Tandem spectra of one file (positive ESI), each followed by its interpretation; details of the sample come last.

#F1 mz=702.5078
69.0700:101[C5H9+] 83.0859:253[C6H11+] 95.0855:342[C7H11+] 109.1015:160[C8H13+] 111.1170:122[C8H15+] 121.1011:276[C9H13+] 135.1174:259[C10H15+] 149.1324:108[C11H17+] 163.1482:34 219.2112:79[C16H27+] 251.2376:142[C17H31O+] 561.4872:999[C36H65O4+ (loss of C2H8NO4P)] 702.5071:477[C38H73NO8P+ (precursor)]
Annotation: phosphatidylethanolamine; PE 33:2; C38H72NO8P; [M+H]+. Only the total of carbons and double bonds is known. RT 23.7 min.

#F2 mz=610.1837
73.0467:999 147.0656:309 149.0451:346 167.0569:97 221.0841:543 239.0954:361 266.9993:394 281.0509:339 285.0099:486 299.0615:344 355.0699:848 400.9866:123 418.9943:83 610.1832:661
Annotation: No confident match or formula. RT 22.8 min.

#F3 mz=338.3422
69.0699:71[C5H9+] 83.0858:152[C6H11+] 97.1018:143[C7H13+] 109.1014:49[C8H13+] 111.1167:51[C8H15+] 121.1016:48[C9H13+] 321.3151:189[C22H41O+ (loss of NH3)] 338.3415:999[C22H44NO+ (precursor)]
Annotation: Composition C22H44NO+; not identified further. Likely class: Fatty Acyls. RT 19.6 min.

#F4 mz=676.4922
83.0856:209[C6H11+] 95.0859:273[C7H11+] 109.1012:174[C8H13+] 121.1012:153[C9H13+] 135.1164:108[C10H15+] 225.2228:50 280.2648:68[C18H34NO+] 535.4714:999[C34H63O4+ (loss of C2H8NO4P)] 676.4894:297[C36H71NO8P+ (precursor)]
Annotation: phosphatidylethanolamine; PE 31:1; C36H70NO8P; [M+H]+. Only the total of carbons and double bonds is known. RT 23.8 min.

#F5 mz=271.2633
69.0695:52[C5H9+] 83.0855:109[C6H11+ (loss of C11H24O2)] 95.0851:83[C7H11+ (loss of C10H24O2)] 103.0756:89[C5H11O2+ (loss of C12H24)] 117.0905:71[C6H13O2+ (loss of C11H22)] 135.1172:63[C10H15+ (loss of C7H20O2)] 219.2102:101[C16H27+ (loss of CH8O2)] 271.2632:999[C17H35O2+ (precursor)]
Annotation: Likely formula C17H34O2 ([M+H]+, ion C17H35O2+). RT 24.7 min.

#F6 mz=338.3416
69.0700:88[C5H9+] 81.0698:82[C6H9+] 83.0853:218[C6H11+] 95.0855:134[C7H11+] 97.1013:170[C7H13+] 109.1009:77[C8H13+] 121.1007:83[C9H13+] 125.0964:39[C8H13O+] 135.1169:59[C10H15+] 149.1322:41[C11H17+ (loss of C11H27NO)] 170.1536:28[C10H20NO+ (loss of C12H24)] 303.3045:69[C22H39+ (loss of H2O + NH3)] 321.3155:201[C22H41O+ (loss of NH3)] 338.3414:999[C22H44NO+ (precursor)]
Annotation: Likely formula C22H43NO ([M+H]+, ion C22H44NO+). Likely class: Fatty Acyls. RT 19.3 min.

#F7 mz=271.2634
69.0696:77[C5H9+] 81.0693:105[C6H9+ (loss of C11H26O2)] 95.0859:121[C7H11+ (loss of C10H24O2)] 103.0755:90[C5H11O2+ (loss of C12H24)] 121.1008:71[C9H13+ (loss of C8H22O2)] 135.1167:43[C10H15+ (loss of C7H20O2)] 219.2112:94[C16H27+ (loss of CH8O2)] 271.2631:999[C17H35O2+ (precursor)]
Annotation: Likely formula C17H34O2 ([M+H]+, ion C17H35O2+). RT 25.0 min.
Structure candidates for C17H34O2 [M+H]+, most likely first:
- Methyl hexadecanoate, CCCCCCCCCCCCCCCC(=O)OC (42%)
- not listed (58%)

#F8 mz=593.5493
83.0852:104[C6H11+] 95.0856:89[C7H11+] 97.1012:137[C7H13+] 109.1015:93[C8H13+] 121.1015:134[C9H13+] 135.1169:158[C10H15+] 149.1331:106[C11H17+] 163.1488:73[C12H19+] 177.1639:43[C13H21+] 197.0801:52 247.2422:359[C18H31+] 265.2524:539[C18H33O+] 297.2786:999[C19H37O2+]
Annotation: Composition C38H73O4+; not identified further. Likely class: Fatty Acyls. RT 19.3 min.

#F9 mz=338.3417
69.0697:78[C5H9+] 81.0699:78[C6H9+] 83.0855:178[C6H11+] 95.0854:109[C7H11+] 97.1010:158[C7H13+] 107.0855:85[C8H11+] 114.0915:77[C6H12NO+] 135.1170:52[C10H15+] 149.1324:42[C11H17+ (loss of C11H27NO)] 156.1380:24[C9H18NO+ (loss of C13H26)] 321.3144:180[C22H41O+ (loss of NH3)] 338.3414:999[C22H44NO+ (precursor)]
Annotation: Likely formula C22H43NO ([M+H]+, ion C22H44NO+). Likely class: Fatty Acyls. RT 19.3 min.

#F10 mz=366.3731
83.0859:138[C6H11+] 95.0856:81[C7H11+] 97.1011:129[C7H13+] 109.1014:57[C8H13+] 111.1180:65 125.0949:42 135.1163:52[C10H15+] 349.3479:171[C24H45O+ (loss of NH3)] 366.3734:999[C24H48NO+ (precursor)]
Annotation: Composition C24H48NO+; not identified further. RT 20.2 min.

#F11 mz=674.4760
69.0702:49[C5H9+] 83.0852:196[C6H11+] 95.0854:157[C7H11+] 109.1014:103[C8H13+] 121.1010:196[C9H13+] 135.1167:197[C10H15+] 197.0799:88[C10H13O4+] 237.2241:83 280.2638:88[C18H34NO+] 533.4554:999[C34H61O4+ (loss of C2H8NO4P)] 674.4739:383[C36H69NO8P+ (precursor)]
Annotation: Level 3: PE 31:2 | C36H68NO8P | [M+H]+. Sum composition; the individual chains are not resolved. RT 19.5 min.

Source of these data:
Organism: Pseudoalteromonas
Mass spectrometer: impact II
Extract: Lyophilized
Medium: agar
Strain: Of5-H5
Dataset: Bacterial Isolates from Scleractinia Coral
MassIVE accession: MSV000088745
